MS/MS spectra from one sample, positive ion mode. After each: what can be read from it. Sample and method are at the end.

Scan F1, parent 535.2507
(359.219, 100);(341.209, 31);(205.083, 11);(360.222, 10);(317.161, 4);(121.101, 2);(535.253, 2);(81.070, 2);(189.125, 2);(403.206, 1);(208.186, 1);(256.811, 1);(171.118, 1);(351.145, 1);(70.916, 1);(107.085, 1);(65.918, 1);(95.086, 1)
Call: Likely formula C26H40O10 ([M+Na]+, ion C26H40NaO10+). (p = 0.99). Elutes at 4.0 min.
Annotated peaks: 535.253 precursor | 359.219 C20H32NaO4+ | 341.209 C20H30NaO3+ | 205.083 C10H14NaO3+

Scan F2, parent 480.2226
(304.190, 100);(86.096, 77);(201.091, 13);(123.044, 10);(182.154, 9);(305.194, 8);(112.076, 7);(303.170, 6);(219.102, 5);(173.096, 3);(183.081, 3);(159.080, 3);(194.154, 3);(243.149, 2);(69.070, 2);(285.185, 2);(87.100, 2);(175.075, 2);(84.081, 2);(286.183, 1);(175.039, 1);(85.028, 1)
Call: Likely formula C24H33NO9 ([M+H]+, ion C24H34NO9+). (p = 0.94). Elutes at 4.0 min.
Annotated peaks: 304.190 C18H26NO3+ | 219.102 C13H15O3+ | 201.091 C13H13O2+ | 182.154 C11H20NO+ | 123.044 C7H7O2+ | 112.076 C6H10NO+ | 86.096 C5H12N+

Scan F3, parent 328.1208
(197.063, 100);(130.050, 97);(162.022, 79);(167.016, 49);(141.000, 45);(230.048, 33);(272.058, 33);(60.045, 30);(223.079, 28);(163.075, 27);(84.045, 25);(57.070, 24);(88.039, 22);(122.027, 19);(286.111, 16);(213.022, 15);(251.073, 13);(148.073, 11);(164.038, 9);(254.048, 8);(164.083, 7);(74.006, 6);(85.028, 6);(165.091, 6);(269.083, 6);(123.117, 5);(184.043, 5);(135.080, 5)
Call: Likely formula C15H21NO5S ([M+H]+, ion C15H22NO5S+). Likely class: Carboxylic acids and derivatives. (p = 0.99). Elutes at 4.1 min.
Annotated peaks: 286.111 C13H20NO4S+ | 272.058 C11H14NO5S+ | 254.048 C11H12NO4S+ | 251.073 C13H15O3S+ | 230.048 C9H12NO4S+ | 223.079 C12H15O2S+ | 213.022 C9H9O4S+ | 197.063 C10H13O2S+ | 184.043 C8H10NO2S+ | 167.016 C8H7O2S+ | 165.091 C10H13O2+ | 164.038 C5H10NO3S+ | 163.075 C10H11O2+ | 162.022 C5H8NO3S+ | 141.000 C6H5O2S+ | 135.080 C9H11O+ | 130.050 C5H8NO3+ | 123.117 C9H15+ | 122.027 C3H8NO2S+ | 88.039 C3H6NO2+ | 85.028 C4H5O2+ | 84.045 C4H6NO+ | 74.006 C2H4NS+ | 60.045 C2H6NO+ | 57.070 C4H9+
Possible structures for C15H21NO5S [M+H]+ (probability): CC(=O)NC(CSc1cc(O)c(C(C)(C)C)cc1O)C(=O)O (in silico), p=0.09 | CC(=O)NC(CSc1c(O)ccc(O)c1C(C)(C)C)C(=O)O (in silico), p=0.03 | none of these, p=0.88

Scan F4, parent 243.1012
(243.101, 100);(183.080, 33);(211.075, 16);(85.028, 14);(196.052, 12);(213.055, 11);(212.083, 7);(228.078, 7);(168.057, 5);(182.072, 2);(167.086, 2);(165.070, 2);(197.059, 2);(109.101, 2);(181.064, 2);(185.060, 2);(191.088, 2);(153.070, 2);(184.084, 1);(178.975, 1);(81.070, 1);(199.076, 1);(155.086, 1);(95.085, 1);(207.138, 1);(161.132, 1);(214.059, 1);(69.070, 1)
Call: The ion is C15H15O3+. (p = 1.00). Elutes at 4.1 min.
Annotated peaks: 243.101 precursor | 228.078 C14H12O3+• | 213.055 C13H9O3+ | 212.083 C14H12O2+• | 211.075 C14H11O2+ | 197.059 C13H9O2+ | 196.052 C13H8O2+• | 185.060 C12H9O2+ | 183.080 C13H11O+ | 181.064 C13H9O+ | 168.057 C12H8O+• | 167.086 C13H11+ | 165.070 C13H9+ | 153.070 C12H9+ | 85.028 C4H5O2+

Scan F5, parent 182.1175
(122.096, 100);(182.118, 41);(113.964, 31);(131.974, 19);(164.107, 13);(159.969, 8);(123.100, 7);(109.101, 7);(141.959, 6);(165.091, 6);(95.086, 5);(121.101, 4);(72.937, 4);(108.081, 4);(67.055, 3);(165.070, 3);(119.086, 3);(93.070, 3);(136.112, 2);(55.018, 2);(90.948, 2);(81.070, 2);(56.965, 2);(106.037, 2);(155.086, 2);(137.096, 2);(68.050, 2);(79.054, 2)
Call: Likely formula C10H15NO2 ([M+H]+, ion C10H16NO2+). (p = 0.96). Elutes at 4.1 min.
Annotated peaks: 182.118 precursor | 165.091 C10H13O2+ | 164.107 C10H14NO+ | 122.096 C8H12N+ | 121.101 C9H13+ | 109.101 C8H13+ | 95.086 C7H11+
Possible structures for C10H15NO2 [M+H]+ (probability): 3-(2,4,5-trimethyl-1H-pyrrol-3-yl)propanoic acid, Cc1[nH]c(C)c(CCC(=O)O)c1C, p=0.13 | 3-(3,4,5-trimethyl-1H-pyrrol-2-yl)propanoic acid, Cc1[nH]c(CCC(=O)O)c(C)c1C, p=0.06 | none of these, p=0.81

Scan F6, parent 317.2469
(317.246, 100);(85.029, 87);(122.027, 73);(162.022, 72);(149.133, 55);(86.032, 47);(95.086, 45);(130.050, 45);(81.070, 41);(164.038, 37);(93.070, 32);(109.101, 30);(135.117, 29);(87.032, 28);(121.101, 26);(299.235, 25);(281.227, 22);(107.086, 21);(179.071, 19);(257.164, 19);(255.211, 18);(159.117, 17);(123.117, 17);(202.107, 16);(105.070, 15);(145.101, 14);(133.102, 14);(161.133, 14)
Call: The ion is C21H33O2+. (p = 1.00). Elutes at 4.1 min.
Annotated peaks: 317.246 precursor | 281.227 C21H29+ | 255.211 C19H27+ | 161.133 C12H17+ | 159.117 C12H15+ | 149.133 C11H17+ | 145.101 C11H13+ | 135.117 C10H15+ | 133.102 C10H13+ | 123.117 C9H15+ | 121.101 C9H13+ | 109.101 C8H13+ | 107.086 C8H11+ | 105.070 C8H9+ | 95.086 C7H11+ | 93.070 C7H9+ | 85.029 C4H5O2+ | 81.070 C6H9+
Possible structures for C21H32O2 [M+H]+ (probability): Cyclopregnol, CC(=O)C1CCC2C3CC(O)C45CC4CCC5(C)C3CCC12C, p=0.05 | 3beta-hydroxypregn-4-ene-20-one, CC(=O)C1CCC2C3CCC4=CC(O)CCC4(C)C3CCC12C, p=0.04 | pregnenolone, CC(=O)C1CCC2C3CC=C4CC(O)CCC4(C)C3CCC12C, p=0.04 | none of these, p=0.87

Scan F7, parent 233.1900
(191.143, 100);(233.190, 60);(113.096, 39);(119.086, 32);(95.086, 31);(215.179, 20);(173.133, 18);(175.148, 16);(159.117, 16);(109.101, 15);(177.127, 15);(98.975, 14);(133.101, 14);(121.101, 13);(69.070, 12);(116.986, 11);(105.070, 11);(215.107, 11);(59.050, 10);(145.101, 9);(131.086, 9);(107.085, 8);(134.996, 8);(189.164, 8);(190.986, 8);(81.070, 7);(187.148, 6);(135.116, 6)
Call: The ion is C16H25O+. (p = 1.00). Elutes at 4.1 min.
Annotated peaks: 233.190 precursor | 215.179 C16H23+ | 191.143 C13H19O+ | 189.164 C14H21+ | 187.148 C14H19+ | 177.127 C12H17O+ | 175.148 C13H19+ | 173.133 C13H17+ | 159.117 C12H15+ | 145.101 C11H13+ | 135.116 C10H15+ | 133.101 C10H13+ | 131.086 C10H11+ | 121.101 C9H13+ | 119.086 C9H11+ | 113.096 C7H13O+ | 109.101 C8H13+ | 107.085 C8H11+ | 105.070 C8H9+ | 95.086 C7H11+ | 81.070 C6H9+ | 69.070 C5H9+ | 59.050 C3H7O+

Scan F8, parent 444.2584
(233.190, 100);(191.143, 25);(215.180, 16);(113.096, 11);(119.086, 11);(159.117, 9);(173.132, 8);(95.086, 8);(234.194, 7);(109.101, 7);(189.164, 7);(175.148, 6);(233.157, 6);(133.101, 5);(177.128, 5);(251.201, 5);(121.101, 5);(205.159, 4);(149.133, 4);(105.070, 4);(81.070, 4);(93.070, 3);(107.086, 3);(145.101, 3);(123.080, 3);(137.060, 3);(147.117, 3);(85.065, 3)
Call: Likely formula C22H34O8 ([M+NH4]+, ion C22H38NO8+). (p = 0.91). Elutes at 4.1 min.
Annotated peaks: 251.201 C16H27O2+ | 233.190 C16H25O+ | 215.180 C16H23+ | 205.159 C14H21O+ | 191.143 C13H19O+ | 189.164 C14H21+ | 177.128 C12H17O+ | 175.148 C13H19+ | 173.132 C13H17+ | 159.117 C12H15+ | 133.101 C10H13+ | 121.101 C9H13+ | 119.086 C9H11+ | 113.096 C7H13O+ | 109.101 C8H13+ | 95.086 C7H11+

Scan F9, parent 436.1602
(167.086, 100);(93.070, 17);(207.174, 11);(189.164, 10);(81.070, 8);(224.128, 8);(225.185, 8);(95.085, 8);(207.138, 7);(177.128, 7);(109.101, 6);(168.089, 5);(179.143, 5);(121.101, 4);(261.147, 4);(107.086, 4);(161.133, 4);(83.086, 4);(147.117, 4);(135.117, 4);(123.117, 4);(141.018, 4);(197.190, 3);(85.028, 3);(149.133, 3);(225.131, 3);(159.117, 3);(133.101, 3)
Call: Tentative composition C21H26NO9+. (p = 0.59). Elutes at 4.2 min.
Annotated peaks: 224.128 C12H18NO3+ | 207.138 C13H19O2+ | 189.164 C14H21+ | 179.143 C12H19O+ | 177.128 C12H17O+ | 167.086 C13H11+ | 121.101 C9H13+ | 109.101 C8H13+ | 95.085 C7H11+ | 93.070 C7H9+ | 81.070 C6H9+

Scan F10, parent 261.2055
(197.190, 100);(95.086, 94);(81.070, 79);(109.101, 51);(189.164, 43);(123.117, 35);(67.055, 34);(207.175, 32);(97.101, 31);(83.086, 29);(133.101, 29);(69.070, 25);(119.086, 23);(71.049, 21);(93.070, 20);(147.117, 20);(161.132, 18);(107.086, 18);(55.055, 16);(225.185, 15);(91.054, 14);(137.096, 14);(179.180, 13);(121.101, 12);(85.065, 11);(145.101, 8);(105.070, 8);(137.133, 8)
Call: Likely formula C14H28O4 ([M+H]+, ion C14H29O4+). (p = 1.00). Elutes at 4.2 min.
Annotated peaks: 225.185 C14H25O2+ | 207.175 C14H23O+ | 197.190 C13H25O+ | 189.164 C14H21+ | 179.180 C13H23+ | 161.132 C12H17+ | 147.117 C11H15+ | 145.101 C11H13+ | 137.133 C10H17+ | 137.096 C9H13O+ | 133.101 C10H13+ | 123.117 C9H15+ | 121.101 C9H13+ | 119.086 C9H11+ | 109.101 C8H13+ | 107.086 C8H11+ | 105.070 C8H9+ | 97.101 C7H13+ | 95.086 C7H11+ | 93.070 C7H9+ | 91.054 C7H7+ | 85.065 C5H9O+ | 83.086 C6H11+ | 81.070 C6H9+ | 71.049 C4H7O+ | 69.070 C5H9+ | 67.055 C5H7+ | 55.055 C4H7+
Possible structures for C14H28O4 [M+H]+ (probability): 2,14-dihydroxytetradecanoic acid, O=C(O)C(O)CCCCCCCCCCCCO, p=0.43 | none of these, p=0.57

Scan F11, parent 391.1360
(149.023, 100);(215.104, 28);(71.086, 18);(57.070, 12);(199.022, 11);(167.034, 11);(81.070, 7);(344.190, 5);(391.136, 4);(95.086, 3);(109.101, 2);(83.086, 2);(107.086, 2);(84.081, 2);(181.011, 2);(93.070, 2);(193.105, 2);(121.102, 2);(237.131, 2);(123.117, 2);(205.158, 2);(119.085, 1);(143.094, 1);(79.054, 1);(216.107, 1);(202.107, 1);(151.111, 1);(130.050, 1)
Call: Likely formula C18H24O8 ([M+Na]+, ion C18H24NaO8+). Likely class: Organooxygen compounds. (p = 0.97). Elutes at 4.2 min.
Annotated peaks: 391.136 precursor | 215.104 C12H16NaO2+ | 199.022 C6H8NaO6+ | 167.034 C8H7O4+ | 149.023 C8H5O3+ | 81.070 C6H9+ | 71.086 C5H11+ | 57.070 C4H9+

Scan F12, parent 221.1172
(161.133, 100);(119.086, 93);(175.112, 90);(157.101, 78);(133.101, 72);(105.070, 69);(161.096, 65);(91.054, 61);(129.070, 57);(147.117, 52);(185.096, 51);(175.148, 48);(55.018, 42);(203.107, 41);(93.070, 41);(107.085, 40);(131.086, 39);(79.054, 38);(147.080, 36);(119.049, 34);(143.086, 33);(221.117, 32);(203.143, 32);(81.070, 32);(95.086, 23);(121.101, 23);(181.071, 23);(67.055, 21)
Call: The ion is C13H17O3+. (p = 1.00). Elutes at 4.3 min.
Annotated peaks: 221.117 precursor | 203.107 C13H15O2+ | 185.096 C13H13O+ | 175.112 C12H15O+ | 161.096 C11H13O+ | 157.101 C12H13+ | 147.117 C11H15+ | 147.080 C10H11O+ | 143.086 C11H11+ | 133.101 C10H13+ | 131.086 C10H11+ | 129.070 C10H9+ | 121.101 C9H13+ | 119.086 C9H11+ | 119.049 C8H7O+ | 107.085 C8H11+ | 105.070 C8H9+ | 95.086 C7H11+ | 93.070 C7H9+ | 91.054 C7H7+ | 81.070 C6H9+ | 79.054 C6H7+ | 67.055 C5H7+ | 55.018 C3H3O+

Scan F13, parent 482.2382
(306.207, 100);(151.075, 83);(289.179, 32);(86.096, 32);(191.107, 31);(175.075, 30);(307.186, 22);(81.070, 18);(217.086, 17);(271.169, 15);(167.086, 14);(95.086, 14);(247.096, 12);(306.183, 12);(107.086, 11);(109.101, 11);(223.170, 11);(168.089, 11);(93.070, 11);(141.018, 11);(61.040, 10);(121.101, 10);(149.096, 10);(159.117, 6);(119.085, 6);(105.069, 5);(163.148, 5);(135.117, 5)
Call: The ion is C24H36NO9+. This ion alone may not settle the call. (p = 0.97). Elutes at 4.3 min.
Annotated peaks: 306.207 C18H28NO3+ | 306.183 C18H26O4+• | 289.179 C18H25O3+ | 271.169 C18H23O2+ | 247.096 C14H15O4+ | 223.170 C14H23O2+ | 217.086 C13H13O3+ | 191.107 C12H15O2+ | 175.075 C11H11O2+ | 167.086 C13H11+ | 163.148 C12H19+ | 159.117 C12H15+ | 151.075 C9H11O2+ | 149.096 C10H13O+ | 141.018 C6H5O4+ | 135.117 C10H15+ | 121.101 C9H13+ | 119.085 C9H11+ | 109.101 C8H13+ | 107.086 C8H11+ | 105.069 C8H9+ | 95.086 C7H11+ | 93.070 C7H9+ | 86.096 C5H12N+ | 81.070 C6H9+

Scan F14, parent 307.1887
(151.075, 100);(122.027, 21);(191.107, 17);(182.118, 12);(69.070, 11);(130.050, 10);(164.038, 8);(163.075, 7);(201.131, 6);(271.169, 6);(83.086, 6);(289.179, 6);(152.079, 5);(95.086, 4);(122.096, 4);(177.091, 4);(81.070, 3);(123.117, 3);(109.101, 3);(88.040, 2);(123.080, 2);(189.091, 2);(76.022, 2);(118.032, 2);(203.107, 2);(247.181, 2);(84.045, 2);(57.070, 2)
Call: Likely formula C18H26O4 ([M+H]+, ion C18H27O4+). (p = 0.93). Elutes at 4.3 min.
Annotated peaks: 289.179 C18H25O3+ | 271.169 C18H23O2+ | 191.107 C12H15O2+ | 163.075 C10H11O2+ | 151.075 C9H11O2+ | 83.086 C6H11+ | 69.070 C5H9+
Possible structures for C18H26O4 [M+H]+ (probability): 5'-Carboxy-gamma-chromanol, Cc1c(O)cc2c(c1C)OC(C)(CCCC(C)C(=O)O)CC2, p=0.43 | none of these, p=0.57

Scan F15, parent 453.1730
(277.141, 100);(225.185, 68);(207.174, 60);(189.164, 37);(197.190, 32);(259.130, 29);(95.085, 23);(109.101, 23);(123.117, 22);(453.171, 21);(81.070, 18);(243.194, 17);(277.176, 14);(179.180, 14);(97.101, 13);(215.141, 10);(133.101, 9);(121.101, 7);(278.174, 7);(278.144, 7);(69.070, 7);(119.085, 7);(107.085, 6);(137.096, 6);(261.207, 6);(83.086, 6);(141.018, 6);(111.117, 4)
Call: Likely formula C20H30O10 ([M+Na]+, ion C20H30NaO10+). (p = 0.92). Elutes at 4.3 min.
Annotated peaks: 453.171 precursor | 277.141 C14H22NaO4+ | 259.130 C14H20NaO3+ | 243.194 C14H27O3+ | 225.185 C14H25O2+ | 215.141 C13H20NaO+ | 207.174 C14H23O+ | 197.190 C13H25O+ | 189.164 C14H21+ | 179.180 C13H23+ | 141.018 C6H5O4+ | 137.096 C9H13O+ | 133.101 C10H13+ | 123.117 C9H15+ | 121.101 C9H13+ | 119.085 C9H11+ | 109.101 C8H13+ | 107.085 C8H11+ | 97.101 C7H13+ | 95.085 C7H11+ | 83.086 C6H11+ | 81.070 C6H9+ | 69.070 C5H9+

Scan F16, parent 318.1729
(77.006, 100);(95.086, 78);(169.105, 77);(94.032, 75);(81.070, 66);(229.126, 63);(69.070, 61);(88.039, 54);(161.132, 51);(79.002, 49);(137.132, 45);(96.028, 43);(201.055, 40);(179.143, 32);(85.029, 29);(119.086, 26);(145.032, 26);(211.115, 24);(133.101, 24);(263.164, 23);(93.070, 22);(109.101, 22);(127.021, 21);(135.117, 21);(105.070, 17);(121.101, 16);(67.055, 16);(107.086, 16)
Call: Likely formula C15H27NO4S ([M+H]+, ion C15H28NO4S+). Likely class: Carboxylic acids and derivatives. (p = 0.73). Elutes at 4.3 min.
Annotated peaks: 229.126 C12H21O2S+ | 211.115 C12H19OS+ | 179.143 C12H19O+ | 169.105 C10H17S+ | 161.132 C12H17+ | 145.032 C6H9O2S+ | 137.132 C10H17+ | 135.117 C10H15+ | 133.101 C10H13+ | 127.021 C6H7OS+ | 121.101 C9H13+ | 119.086 C9H11+ | 109.101 C8H13+ | 107.086 C8H11+ | 105.070 C8H9+ | 95.086 C7H11+ | 94.032 C2H8NOS+ | 93.070 C7H9+ | 88.039 C3H6NO2+ | 85.029 C4H5O2+ | 81.070 C6H9+ | 77.006 C2H5OS+ | 69.070 C5H9+ | 67.055 C5H7+
Possible structures for C15H27NO4S [M+H]+ (probability): CCCCCCC=CCC(CC(=O)O)SCC(N)C(=O)O (in silico), p=0.05 | CCCCCCCC1CC(SCC(N)C(=O)O)CC(=O)O1 (in silico), p=0.05 | none of these, p=0.90

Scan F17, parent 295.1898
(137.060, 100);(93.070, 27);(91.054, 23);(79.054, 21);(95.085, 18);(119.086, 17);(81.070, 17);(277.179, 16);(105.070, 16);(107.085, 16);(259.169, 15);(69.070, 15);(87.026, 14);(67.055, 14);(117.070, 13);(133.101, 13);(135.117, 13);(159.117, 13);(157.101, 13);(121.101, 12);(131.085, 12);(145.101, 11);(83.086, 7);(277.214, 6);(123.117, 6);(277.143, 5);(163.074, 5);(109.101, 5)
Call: The ion is C17H27O4+. (p = 1.00). Elutes at 4.3 min.
Annotated peaks: 277.179 C17H25O3+ | 259.169 C17H23O2+ | 159.117 C12H15+ | 157.101 C12H13+ | 145.101 C11H13+ | 137.060 C8H9O2+ | 135.117 C10H15+ | 133.101 C10H13+ | 131.085 C10H11+ | 123.117 C9H15+ | 121.101 C9H13+ | 119.086 C9H11+ | 117.070 C9H9+ | 109.101 C8H13+ | 107.085 C8H11+ | 105.070 C8H9+ | 95.085 C7H11+ | 93.070 C7H9+ | 91.054 C7H7+ | 83.086 C6H11+ | 81.070 C6H9+ | 79.054 C6H7+ | 69.070 C5H9+ | 67.055 C5H7+
Possible structures for C17H26O4 [M+H]+ (probability): 6-Gingerol, CCCCCC(O)CC(=O)CCc1ccc(O)c(OC)c1, p=0.38 | Nordihydrocapsiate, COc1cc(COC(=O)CCCCCC(C)C)ccc1O, p=0.05 | none of these, p=0.57

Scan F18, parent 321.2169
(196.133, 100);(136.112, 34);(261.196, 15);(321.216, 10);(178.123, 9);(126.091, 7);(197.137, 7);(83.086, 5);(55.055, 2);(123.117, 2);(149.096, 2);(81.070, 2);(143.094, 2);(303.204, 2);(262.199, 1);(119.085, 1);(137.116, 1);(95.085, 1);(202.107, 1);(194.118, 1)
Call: Tentative composition C18H29N2O3+. (p = 0.81). Elutes at 4.3 min.
Annotated peaks: 321.216 precursor | 261.196 C16H25N2O+ | 196.133 C11H18NO2+ | 178.123 C11H16NO+ | 136.112 C9H14N+ | 126.091 C7H12NO+ | 83.086 C6H11+

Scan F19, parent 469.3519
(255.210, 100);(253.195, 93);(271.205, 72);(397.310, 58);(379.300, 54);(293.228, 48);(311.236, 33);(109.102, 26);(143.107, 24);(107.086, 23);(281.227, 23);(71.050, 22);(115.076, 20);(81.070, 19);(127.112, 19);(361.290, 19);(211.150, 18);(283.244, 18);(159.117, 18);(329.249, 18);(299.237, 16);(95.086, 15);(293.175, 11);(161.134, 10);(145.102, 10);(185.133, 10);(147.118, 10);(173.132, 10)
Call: Likely formula C27H48O6 ([M+H]+, ion C27H49O6+). Likely class: Steroids and steroid derivatives. (p = 0.91). Elutes at 4.3 min.
Annotated peaks: 397.310 C27H41O2+ | 379.300 C27H39O+ | 255.210 C19H27+ | 253.195 C19H25+ | 185.133 C14H17+ | 173.132 C13H17+ | 159.117 C12H15+ | 147.118 C11H15+ | 145.102 C11H13+ | 143.107 C8H15O2+ | 127.112 C8H15O+ | 115.076 C6H11O2+ | 109.102 C8H13+ | 107.086 C8H11+ | 95.086 C7H11+ | 81.070 C6H9+ | 71.050 C4H7O+

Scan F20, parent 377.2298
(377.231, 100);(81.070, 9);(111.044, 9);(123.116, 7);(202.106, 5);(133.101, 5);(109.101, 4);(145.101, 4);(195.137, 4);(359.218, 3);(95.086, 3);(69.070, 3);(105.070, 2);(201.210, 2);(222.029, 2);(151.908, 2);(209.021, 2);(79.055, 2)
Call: Likely formula C20H34O5 ([M+Na]+, ion C20H34NaO5+). Likely class: Prenol lipids. (p = 0.97). Elutes at 4.4 min.
Annotated peaks: 377.231 precursor | 359.218 C20H32NaO4+ | 195.137 C12H19O2+ | 145.101 C11H13+ | 133.101 C10H13+ | 123.116 C9H15+ | 111.044 C6H7O2+ | 109.101 C8H13+ | 105.070 C8H9+ | 95.086 C7H11+ | 81.070 C6H9+ | 79.055 C6H7+ | 69.070 C5H9+

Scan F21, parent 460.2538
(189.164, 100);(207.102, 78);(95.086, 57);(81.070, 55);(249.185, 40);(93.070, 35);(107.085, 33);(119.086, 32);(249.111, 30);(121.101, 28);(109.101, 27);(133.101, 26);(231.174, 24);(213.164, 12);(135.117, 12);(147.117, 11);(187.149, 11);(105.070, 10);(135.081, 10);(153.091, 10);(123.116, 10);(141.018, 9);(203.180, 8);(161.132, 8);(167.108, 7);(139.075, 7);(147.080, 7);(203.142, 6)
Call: Likely formula C22H34O9 ([M+NH4]+, ion C22H38NO9+). (p = 0.97). Elutes at 4.4 min.
Annotated peaks: 249.185 C16H25O2+ | 231.174 C16H23O+ | 213.164 C16H21+ | 207.102 C12H15O3+ | 203.180 C15H23+ | 189.164 C14H21+ | 187.149 C14H19+ | 161.132 C12H17+ | 153.091 C9H13O2+ | 147.117 C11H15+ | 147.080 C10H11O+ | 141.018 C6H5O4+ | 139.075 C8H11O2+ | 135.117 C10H15+ | 135.081 C9H11O+ | 133.101 C10H13+ | 123.116 C9H15+ | 121.101 C9H13+ | 119.086 C9H11+ | 109.101 C8H13+ | 107.085 C8H11+ | 105.070 C8H9+ | 95.086 C7H11+ | 93.070 C7H9+ | 81.070 C6H9+

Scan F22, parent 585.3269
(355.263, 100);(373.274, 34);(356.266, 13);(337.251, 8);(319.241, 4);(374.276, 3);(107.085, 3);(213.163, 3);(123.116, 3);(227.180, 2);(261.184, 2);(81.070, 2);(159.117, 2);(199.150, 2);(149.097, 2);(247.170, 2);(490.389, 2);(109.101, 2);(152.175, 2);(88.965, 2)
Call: Cholic acid glucuronide, C30H48O11, [M+H]+, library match (level 2). SMILES CC(CCC(=O)O)C1CCC2C3C(O)CC4CC(OC5OC(C(=O)O)C(O)C(O)C5O)CCC4(C)C3CC(O)C12C Isomers are not excluded. Elutes at 4.5 min.
Annotated peaks: 373.274 C24H37O3+ | 355.263 C24H35O2+ | 319.241 C24H31+ | 261.184 C17H25O2+ | 247.170 C16H23O2+ | 227.180 C17H23+ | 213.163 C16H21+ | 159.117 C12H15+ | 107.085 C8H11+

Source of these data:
Sample origin: Homo sapiens
Mass spectrometer: Q Exactive
Study design: Urine from children with or without type 1 diabetes and with normal weight or overweight was profiled by untargeted LC-MS/MS. The dataset served as a test set for Ion Identity Molecular Networking. Solvent blanks were included.
This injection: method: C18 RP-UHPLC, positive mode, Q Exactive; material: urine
Project: IIN - Seed Urine Data
Tags: Urine, Diabetes, Human
